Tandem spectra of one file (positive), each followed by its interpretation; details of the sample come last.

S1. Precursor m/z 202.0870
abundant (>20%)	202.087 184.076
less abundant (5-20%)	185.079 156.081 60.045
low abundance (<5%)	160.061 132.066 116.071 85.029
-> Ion C12H12NO2+; neutral C12H11NO2, RDBE 8; structure open. It comes off at 1.0 min.
Peak assignments: 60.045 C2H6NO+ (loss of C10H6O); 85.029 C4H5O2+ (loss of C8H7N); 156.081 C11H10N+ (loss of CH2O2); 184.076 C12H10NO+ (loss of H2O); 202.087 C12H12NO2+ precursor

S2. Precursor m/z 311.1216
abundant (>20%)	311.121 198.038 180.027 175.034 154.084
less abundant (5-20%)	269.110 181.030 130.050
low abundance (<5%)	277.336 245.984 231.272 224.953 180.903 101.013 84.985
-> Likely formula C12H20N2O6 ([M+Na]+, ion C12H20N2NaO6+). It comes off at 2.2 min.
Peak assignments: 130.050 C5H8NO3+ (loss of C7H12NNaO3); 154.084 C6H13NNaO2+ (loss of C6H7NO4); 175.034 C5H7N2O5+ (loss of C7H13NaO); 180.027 C6H7NNaO4+ (loss of C6H13NO2); 198.038 C6H9NNaO5+ (loss of C6H11NO); 311.121 C12H20N2NaO6+ precursor

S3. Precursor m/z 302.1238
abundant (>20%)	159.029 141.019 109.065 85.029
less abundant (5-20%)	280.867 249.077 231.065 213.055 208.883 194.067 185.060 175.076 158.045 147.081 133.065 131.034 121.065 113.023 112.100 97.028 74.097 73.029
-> The ion is C13H20NO7+. It comes off at 2.5 min.
Peak assignments: 73.029 C3H5O2+; 85.029 C4H5O2+; 97.028 C5H5O2+; 109.065 C7H9O+ (loss of C6H11NO6); 113.023 C5H5O3+ (loss of C8H15NO4); 121.065 C8H9O+ (loss of C5H11NO6); 131.034 C5H7O4+ (loss of C8H13NO3); 133.065 C9H9O+ (loss of C4H11NO6); 141.019 C6H5O4+ (loss of C7H15NO3); 147.081 C10H11O+ (loss of C3H9NO6); 158.045 C6H8NO4+ (loss of C7H12O3); 159.029 C6H7O5+ (loss of C7H13NO2); 175.076 C11H11O2+ (loss of C2H9NO5); 185.060 C12H9O2+ (loss of CH11NO5); 194.067 C6H12NO6+ (loss of C7H8O); 213.055 C13H9O3+ (loss of H11NO4); 231.065 C13H11O4+ (loss of H9NO3); 249.077 C13H13O5+ (loss of 2 H2O + NH3)

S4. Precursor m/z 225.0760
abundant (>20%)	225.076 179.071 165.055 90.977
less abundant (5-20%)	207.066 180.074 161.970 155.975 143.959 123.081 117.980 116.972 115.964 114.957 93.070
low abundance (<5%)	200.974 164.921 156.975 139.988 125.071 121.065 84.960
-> Likely formula C11H12O5 ([M+H]+, ion C11H13O5+). It comes off at 2.6 min.
Peak assignments: 93.070 C7H9+ (loss of C4H4O5); 121.065 C8H9O+ (loss of C3H4O4); 123.081 C8H11O+ (loss of C3H2O4); 165.055 C9H9O3+ (loss of C2H4O2); 179.071 C10H11O3+ (loss of CH2O2); 207.066 C11H11O4+ (loss of H2O); 225.076 C11H13O5+ precursor

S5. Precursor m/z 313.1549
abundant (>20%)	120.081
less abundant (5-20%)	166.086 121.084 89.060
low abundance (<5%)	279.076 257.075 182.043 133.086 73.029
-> [M+H]+ of C18H20N2O3: Phe-Phe, NC(Cc1ccccc1)C(=O)NC(Cc1ccccc1)C(=O)O, or an isomer much like it. It comes off at 2.7 min.
Peak assignments: 120.081 C8H10N+ (loss of C10H11NO3); 166.086 C9H12NO2+ (loss of C9H9NO)
Chance of each structure for C18H20N2O3 [M+H]+: Phe-Phe, NC(Cc1ccccc1)C(=O)NC(Cc1ccccc1)C(=O)O, p=92%; none of these, p=8%

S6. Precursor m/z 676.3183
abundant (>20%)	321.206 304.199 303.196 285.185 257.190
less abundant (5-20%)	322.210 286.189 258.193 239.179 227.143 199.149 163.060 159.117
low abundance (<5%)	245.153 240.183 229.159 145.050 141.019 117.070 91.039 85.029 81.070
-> Likely formula C31H46O15 ([M+NH4]+, ion C31H50NO15+). It comes off at 3.2 min.
Peak assignments: 85.029 C4H5O2+; 91.039 C3H7O3+; 117.070 C9H9+; 141.019 C6H5O4+; 145.050 C6H9O4+; 159.117 C12H15+; 163.060 C6H11O5+; 199.149 C15H19+; 227.143 C16H19O+; 239.179 C18H23+; 257.190 C18H25O+; 285.185 C19H25O2+; 303.196 C19H27O3+; 321.206 C19H29O4+

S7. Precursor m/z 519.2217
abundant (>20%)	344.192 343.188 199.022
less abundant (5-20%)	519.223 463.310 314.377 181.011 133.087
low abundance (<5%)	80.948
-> Likely formula C25H36O10 ([M+Na]+, ion C25H36NaO10+). It comes off at 3.3 min.
Peak assignments: 133.087 C6H13O3+; 181.011 C6H6NaO5+; 199.022 C6H8NaO6+; 343.188 C19H28NaO4+ (loss of C6H8O6); 519.223 C25H36NaO10+ precursor

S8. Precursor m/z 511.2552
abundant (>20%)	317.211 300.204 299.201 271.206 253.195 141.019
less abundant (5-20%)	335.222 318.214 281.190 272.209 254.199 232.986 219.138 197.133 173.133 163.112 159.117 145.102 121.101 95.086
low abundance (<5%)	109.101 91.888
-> Likely formula C26H38O10 ([M+H]+, ion C26H39O10+). It comes off at 3.4 min.
Peak assignments: 95.086 C7H11+; 109.101 C8H13+; 121.101 C9H13+; 141.019 C6H5O4+; 145.102 C11H13+; 159.117 C12H15+; 163.112 C11H15O+; 173.133 C13H17+; 197.133 C15H17+; 219.138 C14H19O2+; 253.195 C19H25+; 271.206 C19H27O+; 281.190 C20H25O+; 299.201 C20H27O2+; 317.211 C20H29O3+ (loss of C6H10O7); 335.222 C20H31O4+ (loss of C6H8O6)

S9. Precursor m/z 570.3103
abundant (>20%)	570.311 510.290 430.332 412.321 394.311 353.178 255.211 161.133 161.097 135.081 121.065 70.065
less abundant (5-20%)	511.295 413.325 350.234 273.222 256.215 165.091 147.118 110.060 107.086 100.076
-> Likely formula C29H47NO8S ([M+H]+, ion C29H48NO8S+). Likely class: Steroids and steroid derivatives. It comes off at 3.5 min.
Peak assignments: 70.065 C4H8N+; 100.076 C5H10NO+; 107.086 C8H11+; 110.060 C6H8NO+; 121.065 C8H9O+; 135.081 C9H11O+; 147.118 C11H15+; 161.097 C11H13O+; 161.133 C12H17+; 165.091 C10H13O2+; 255.211 C19H27+; 273.222 C19H29O+; 350.234 C20H32NO4+; 353.178 C19H29O4S+; 394.311 C27H40NO+ (loss of C2H8O7S); 412.321 C27H42NO2+ (loss of C2H6O6S); 430.332 C27H44NO3+ (loss of C2H4O5S); 510.290 C27H44NO6S+ (loss of C2H4O2); 570.311 C29H48NO8S+ precursor

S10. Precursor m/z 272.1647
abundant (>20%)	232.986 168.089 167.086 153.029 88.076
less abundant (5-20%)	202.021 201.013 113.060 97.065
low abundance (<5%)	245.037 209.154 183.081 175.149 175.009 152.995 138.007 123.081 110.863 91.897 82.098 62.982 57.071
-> The ion is C17H22NO2+. Likely class: Benzene and substituted derivatives. It comes off at 3.6 min.
Peak assignments: 97.065 C6H9O+ (loss of C11H13NO); 113.060 C6H9O2+ (loss of C11H13N); 123.081 C8H11O+ (loss of C9H11NO); 167.086 C13H11+ (loss of C4H11NO2); 175.149 C13H19+ (loss of C4H3NO2)

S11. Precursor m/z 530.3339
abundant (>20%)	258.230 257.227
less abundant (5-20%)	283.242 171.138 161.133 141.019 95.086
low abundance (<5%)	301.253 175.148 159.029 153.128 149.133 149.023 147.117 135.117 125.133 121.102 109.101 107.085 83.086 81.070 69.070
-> Likely formula C27H44O9 ([M+NH4]+, ion C27H48NO9+). Likely class: Steroids and steroid derivatives. It comes off at 3.9 min.
Peak assignments: 95.086 C7H11+; 135.117 C10H15+; 141.019 C6H5O4+; 147.117 C11H15+; 153.128 C10H17O+; 161.133 C12H17+; 171.138 C10H19O2+; 257.227 C19H29+; 283.242 C21H31+; 301.253 C21H33O+
Chance of each structure for C27H44O9 [M+NH4]+: Pregnanetriol 3a-O-b-glucuronide, CC(O)C1(O)CCC2C3CCC4CC(OC5OC(C(=O)O)C(O)C(O)C5O)CCC4(C)C3CCC21C, p=36%; CC(O)C1CCC2C3CC(OC4OC(C(=O)O)C(O)C(O)C4O)C4CC(O)CCC4(C)C3CCC12C, p=7%; CC(O)C1CCC2C3CC(O)C4CC(OC5OC(C(=O)O)C(O)C(O)C5O)CCC4(C)C3CCC12C, p=6%; CC12CCC(O)CC1CCC1C2CCC2(C)C(C(CO)OC3OC(C(=O)O)C(O)C(O)C3O)CCC12, p=4%; none of these, p=47%

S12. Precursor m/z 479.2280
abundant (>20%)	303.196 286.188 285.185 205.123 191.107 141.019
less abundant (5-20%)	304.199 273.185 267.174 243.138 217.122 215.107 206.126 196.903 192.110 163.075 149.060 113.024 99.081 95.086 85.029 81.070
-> The ion is C25H35O9+. It comes off at 4.0 min.
Peak assignments: 81.070 C6H9+; 85.029 C4H5O2+; 95.086 C7H11+; 99.081 C6H11O+; 113.024 C5H5O3+; 141.019 C6H5O4+; 149.060 C9H9O2+; 163.075 C10H11O2+; 191.107 C12H15O2+; 205.123 C13H17O2+; 215.107 C14H15O2+; 217.122 C14H17O2+; 243.138 C16H19O2+; 267.174 C19H23O+; 273.185 C18H25O2+; 285.185 C19H25O2+ (loss of C6H10O7); 303.196 C19H27O3+ (loss of C6H8O6)

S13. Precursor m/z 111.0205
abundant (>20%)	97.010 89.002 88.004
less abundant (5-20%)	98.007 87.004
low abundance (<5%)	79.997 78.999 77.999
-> Unknown. It comes off at 4.1 min.

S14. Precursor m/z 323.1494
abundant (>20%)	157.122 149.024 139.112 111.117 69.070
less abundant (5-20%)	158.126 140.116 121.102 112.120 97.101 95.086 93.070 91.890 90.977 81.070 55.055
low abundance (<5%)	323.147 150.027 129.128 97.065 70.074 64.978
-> Likely formula C17H22O6 ([M+H]+, ion C17H23O6+). It comes off at 4.1 min.
Peak assignments: 55.055 C4H7+; 69.070 C5H9+; 81.070 C6H9+; 93.070 C7H9+; 95.086 C7H11+; 97.065 C6H9O+; 97.101 C7H13+; 111.117 C8H15+; 121.102 C9H13+; 129.128 C8H17O+ (loss of C9H6O5); 139.112 C9H15O+ (loss of C8H8O5); 149.024 C8H5O3+ (loss of C9H18O3); 157.122 C9H17O2+ (loss of C8H6O4); 323.147 C17H23O6+ precursor
Chance of each structure for C17H22O6 [M+H]+: mono(6-carboxy-2-methylheptyl) phthalate, CC(CCCC(C)C(=O)O)COC(=O)c1ccccc1C(=O)O, p=8%; Mono-carboxy isooctyl phthalate, CC(CCCCCCC(=O)O)OC(=O)c1ccccc1C(=O)O, p=4%; none of these, p=88%

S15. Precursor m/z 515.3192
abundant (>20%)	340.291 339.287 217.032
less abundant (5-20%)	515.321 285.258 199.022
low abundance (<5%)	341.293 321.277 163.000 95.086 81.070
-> Likely formula C25H48O9 ([M+Na]+, ion C25H48NaO9+). Likely class: Organooxygen compounds. It comes off at 4.2 min.
Peak assignments: 199.022 C6H8NaO6+; 217.032 C6H10NaO7+; 321.277 C19H38NaO2+ (loss of C6H10O7); 339.287 C19H40NaO3+ (loss of C6H8O6); 515.321 C25H48NaO9+ precursor
Chance of each structure for C25H48O9 [M+Na]+: Kribelloside D, CC(C)CCCCCCCCCCCCCOCC(O)COC1OC(C(=O)O)C(O)C(O)C1O, p=12%; none of these, p=88%

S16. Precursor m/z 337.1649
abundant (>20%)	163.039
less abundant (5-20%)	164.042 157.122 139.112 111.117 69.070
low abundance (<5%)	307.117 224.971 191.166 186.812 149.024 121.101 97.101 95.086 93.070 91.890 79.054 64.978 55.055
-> Likely formula C18H24O6 ([M+H]+, ion C18H25O6+). It comes off at 4.7 min.
Peak assignments: 69.070 C5H9+; 111.117 C8H15+; 139.112 C9H15O+ (loss of C9H10O5); 149.024 C8H5O3+ (loss of C10H20O3); 157.122 C9H17O2+ (loss of C9H8O4); 163.039 C9H7O3+ (loss of C9H18O3)
Chance of each structure for C18H24O6 [M+H]+: COC(=O)c1ccccc1C(=O)OC(C)CCCCCCC(=O)O (in silico), p=7%; mono(7-carboxy-2-methyloctyl) phthalate, CC(CCCCC(C)C(=O)O)COC(=O)c1ccccc1C(=O)O, p=4%; none of these, p=89%

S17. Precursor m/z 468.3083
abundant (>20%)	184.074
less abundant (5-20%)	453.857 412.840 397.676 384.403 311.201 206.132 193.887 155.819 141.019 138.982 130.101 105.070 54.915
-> Ion formula probably C22H47NO7P+. Likely class: Glycerophospholipids. It comes off at 4.7 min.
Peak assignments: 105.070 C8H9+; 141.019 C6H5O4+; 184.074 C5H15NO4P+

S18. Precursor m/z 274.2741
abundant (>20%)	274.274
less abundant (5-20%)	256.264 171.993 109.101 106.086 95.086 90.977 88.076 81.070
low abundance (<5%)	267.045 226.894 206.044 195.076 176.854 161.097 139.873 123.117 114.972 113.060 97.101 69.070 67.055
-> The ion is C16H36NO2+. It comes off at 4.7 min.
Peak assignments: 67.055 C5H7+; 69.070 C5H9+; 81.070 C6H9+ (loss of C10H27NO2); 88.076 C4H10NO+ (loss of C12H26O); 95.086 C7H11+ (loss of C9H25NO2); 97.101 C7H13+ (loss of C9H23NO2); 106.086 C4H12NO2+ (loss of C12H24); 109.101 C8H13+ (loss of C8H23NO2); 123.117 C9H15+ (loss of C7H21NO2); 256.264 C16H34NO+ (loss of H2O); 274.274 C16H36NO2+ precursor
Chance of each structure for C16H35NO2 [M+H]+: Lauryldiethanolamine, CCCCCCCCCCCCN(CCO)CCO, p=11%; none of these, p=89%

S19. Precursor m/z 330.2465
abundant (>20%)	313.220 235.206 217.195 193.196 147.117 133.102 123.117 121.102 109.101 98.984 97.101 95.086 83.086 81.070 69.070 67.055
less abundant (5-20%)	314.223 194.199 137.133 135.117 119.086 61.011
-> Best formula C18H35NO2S as [M+H]+; not identified further. It comes off at 4.8 min.
Peak assignments: 61.011 C2H5S+; 67.055 C5H7+; 69.070 C5H9+; 81.070 C6H9+; 83.086 C6H11+; 95.086 C7H11+; 97.101 C7H13+; 109.101 C8H13+; 119.086 C9H11+; 121.102 C9H13+; 123.117 C9H15+; 133.102 C10H13+ (loss of C8H23NO2S); 135.117 C10H15+ (loss of C8H21NO2S); 137.133 C10H17+ (loss of C8H19NO2S); 147.117 C11H15+ (loss of C7H21NO2S); 193.196 C14H25+ (loss of C4H11NO2S); 217.195 C16H25+ (loss of C2H11NO2S); 235.206 C16H27O+ (loss of C2H9NOS); 313.220 C18H33O2S+ (loss of NH3)

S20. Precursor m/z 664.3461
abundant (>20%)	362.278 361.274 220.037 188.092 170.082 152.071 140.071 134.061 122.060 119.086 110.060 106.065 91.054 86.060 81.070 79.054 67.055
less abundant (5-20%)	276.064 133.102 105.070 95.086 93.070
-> Likely formula C31H54NO12P ([M+H]+, ion C31H55NO12P+). It comes off at 4.9 min.
Peak assignments: 67.055 C5H7+; 79.054 C6H7+; 81.070 C6H9+; 86.060 C4H8NO+; 91.054 C7H7+; 93.070 C7H9+; 95.086 C7H11+; 105.070 C8H9+; 106.065 C7H8N+; 110.060 C6H8NO+; 119.086 C9H11+; 122.060 C7H8NO+; 133.102 C10H13+; 134.061 C8H8NO+; 140.071 C7H10NO2+; 152.071 C8H10NO2+; 170.082 C8H12NO3+; 188.092 C8H14NO4+; 220.037 C7H11NO5P+; 276.064 C10H15NO6P+; 361.274 C23H37O3+
Chance of each structure for C31H54NO12P [M+H]+: CCCCCC=CCC=CCC=CCC=CCCCC(=O)OC(CO)COP(=O)(O)OCCNCC1(O)OCC(O)C(O)C1O (in silico), p=14%; CCCCCC=CCC=CCC=CCC=CCCCC(=O)OCC(O)COP(=O)(O)OCCNCC1(O)OCC(O)C(O)C1O (in silico), p=8%; none of these, p=78%

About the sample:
Source: Homo sapiens
Instrument: Q Exactive
Study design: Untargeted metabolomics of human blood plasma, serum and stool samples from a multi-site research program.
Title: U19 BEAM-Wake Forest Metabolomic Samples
